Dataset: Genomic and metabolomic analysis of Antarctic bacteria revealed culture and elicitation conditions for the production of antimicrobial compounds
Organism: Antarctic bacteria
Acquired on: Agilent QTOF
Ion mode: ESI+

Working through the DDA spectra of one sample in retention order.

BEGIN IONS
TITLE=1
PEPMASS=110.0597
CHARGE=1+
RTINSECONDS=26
110.060 999 C6H8NO+ (precursor)
67.041 369
55.029 368
82.064 282 C5H8N+
94.027 104 C5H4NO+
80.048 87 C5H6N+
82.040 76
92.051 68
55.054 59 C4H7+
95.036 54
53.038 50 C4H5+
93.052 38
54.035 37 C3H4N+
68.052 29
56.048 27 C3H6N+
83.023 26
70.027 23 C3H4NO+
54.042 23
65.037 20 C5H5+
53.014 16
67.017 14
68.043 13
76.016 12
71.021 12
56.030 6
81.056 5
69.042 5
END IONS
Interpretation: Ion C6H8NO+, likely [M+H]+ of C6H7NO; structure open. Likely class: Pyridines and derivatives. Estimated probability 0.99.
Candidates for C6H7NO [M+H]+, with the chance of each: 0.36 6-Methyl-3-hydroxypyridine, Cc1ccc(O)cn1; 0.05 3-Hydroxy-2-methylpyridine, Cc1ncccc1O; 0.59 none of these

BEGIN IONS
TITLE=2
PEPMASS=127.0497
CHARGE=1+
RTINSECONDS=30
127.050 999 C5H7N2O2+ (precursor)
110.024 270 C5H4NO2+
70.036 66
54.035 57 C3H4N+
53.037 56
85.041 55 C3H5N2O+
84.044 51 C4H6NO+
70.066 46
82.028 44 C4H4NO+
97.027 44
111.030 42
72.057 41
83.058 32
96.008 30 C4H2NO2+
69.034 27 C4H5O+
82.071 26
56.046 14
100.055 12
END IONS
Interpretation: Ion C5H7N2O2+, likely [M+H]+ of C5H6N2O2; structure open. Estimated probability 0.91.
Candidates for C5H6N2O2 [M+H]+, with the chance of each: 0.14 6-methyl-1H-pyrimidine-2,4-dione, Cc1cc(=O)[nH]c(=O)[nH]1; 0.10 Thymine, Cc1cnc(O)nc1O; 0.06 3-amino-1,5-dihydropyridine-2,6-dione, NC1=CCC(=O)NC1=O; 0.04 5-Methylisoxazole-3-carboxamide, Cc1cc(C(N)=O)no1; 0.66 none of these

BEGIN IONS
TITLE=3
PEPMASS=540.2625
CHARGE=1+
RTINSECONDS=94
143.019 999 C2H7O7+
505.183 346
506.181 164
523.191 103
68.989 95
144.022 90
419.141 76
229.054 72 C6H13O9+
155.015 59
86.994 33
524.207 30
345.097 27
507.196 26
315.087 25
259.057 24
401.130 23
487.179 23
161.026 20
333.096 19
437.155 18
211.042 17
268.024 12
173.026 11
284.918 11
259.077 10
END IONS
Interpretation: Ion C23H42NO13+, likely [M+NH4]+ of C23H38O13; structure open. Likely class: Carboxylic acids and derivatives. Another ion of the same compound would help confirm this. Estimated probability 0.90.

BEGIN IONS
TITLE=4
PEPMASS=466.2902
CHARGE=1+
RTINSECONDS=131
325.273 999 C20H37O3+
326.276 289
466.285 129
449.286 28
71.079 18
62.059 16
83.085 16
149.135 12
198.047 12
326.239 12
448.281 12
433.307 11
135.113 10
END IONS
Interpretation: LPE 17:1, C22H44NO7P, [M+H]+; lysophosphatidylethanolamine by its class-specific fragments. The chain is known only by its carbons and double bonds.

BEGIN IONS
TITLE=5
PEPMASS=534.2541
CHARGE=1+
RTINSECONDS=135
534.255 999 C24H40NO12+ (precursor)
69.033 670 C4H5O+
517.227 456 C24H37O12+
241.106 436 C12H17O5+
259.115 275 C12H19O6+
155.073 268
345.146 220
518.237 184
432.187 100 C19H30NO10+
156.071 98
173.078 78
87.046 64
260.118 62
500.198 51
519.266 43
344.753 41
327.139 30
116.058 20
242.111 20
434.675 14
END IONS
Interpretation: Composition C24H40NO12+; not identified further. Estimated probability 0.97.

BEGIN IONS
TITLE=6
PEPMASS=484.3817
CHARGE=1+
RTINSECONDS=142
484.384 999 C24H54NO8+ (precursor)
467.361 581 C24H51O8+
468.356 270
89.059 265 C4H9O2+
177.111 188 C8H17O4+
133.084 172 C6H13O3+
85.101 158 C6H13+
57.070 149 C4H9+
71.082 146
185.183 101
273.236 91
284.026 78
327.212 56
99.078 51
221.133 50
197.768 43
469.286 37
229.212 37
239.150 25 C10H23O6+
END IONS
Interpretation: Ion C24H54NO8+, likely [M+NH4]+ of C24H50O8; structure open. Likely class: Organooxygen compounds. Estimated probability 0.94.
Candidates for C24H50O8 [M+NH4]+, with the chance of each: 0.48 CCCCCCCCCCOCCOCCOCCOCCOCCOCCOCCO; 0.04 CCCCCC(CCC)COCCOCCOCCOCCOCCOCCOCCO; 0.03 CC(C)CCCCCCCOCCOCCOCCOCCOCCOCCOCCO; 0.45 none of these

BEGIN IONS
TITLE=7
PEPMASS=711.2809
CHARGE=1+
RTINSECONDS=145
711.287 999 C32H48NaO16+ (precursor)
367.133 17
453.177 13
281.102 9 C14H17O6+
539.212 8
195.063 5
END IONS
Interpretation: Composition C32H48NaO16+; not identified further. Estimated probability 0.99.

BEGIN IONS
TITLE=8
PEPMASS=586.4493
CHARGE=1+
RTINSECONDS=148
89.060 999 C4H9O2+
133.085 914 C6H13O3+
569.424 635 C29H61O10+
415.255 412 C18H39O10+
71.082 404
586.451 300 C29H64NO10+ (precursor)
57.069 277 C4H9+
265.166 264
177.112 254 C8H17O4+
570.433 254
117.094 209
221.139 202 C10H21O5+
199.203 183 C13H27O+
99.116 170 C7H15+
85.100 142 C6H13+
243.227 125
86.107 119
288.103 119
195.122 109 C8H19O5+
200.216 104
416.255 97
135.117 96 C10H15+
310.199 84 C17H28NO4+
371.223 78 C16H35O9+
332.277 75
175.213 71
287.257 71 C17H35O3+
178.113 70
525.411 65
528.403 63
394.319 61
373.225 61
73.064 55 C4H9O+
481.388 55
571.425 53
417.250 52
END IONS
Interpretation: Composition C29H64NO10+; not identified further. Likely class: Organooxygen compounds. Estimated probability 0.98.

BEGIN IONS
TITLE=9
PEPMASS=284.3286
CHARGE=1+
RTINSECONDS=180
284.329 999 C19H42N+ (precursor)
58.063 114 C3H8N+
60.080 64 C3H10N+
87.061 38
116.113 36
85.103 34
57.071 32 C4H9+
96.092 28
67.054 20
110.101 19
71.085 18 C5H11+
END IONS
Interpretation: cetrimonium, CCCCCCCCCCCCCCCC[N+](C)(C)C or a close isomer (C19H42N, [M]+). Likely class: Organonitrogen compounds. Estimated probability 0.96.
Candidates for C19H42N [M]+, with the chance of each: 0.96 cetrimonium, CCCCCCCCCCCCCCCC[N+](C)(C)C; 0.04 none of these
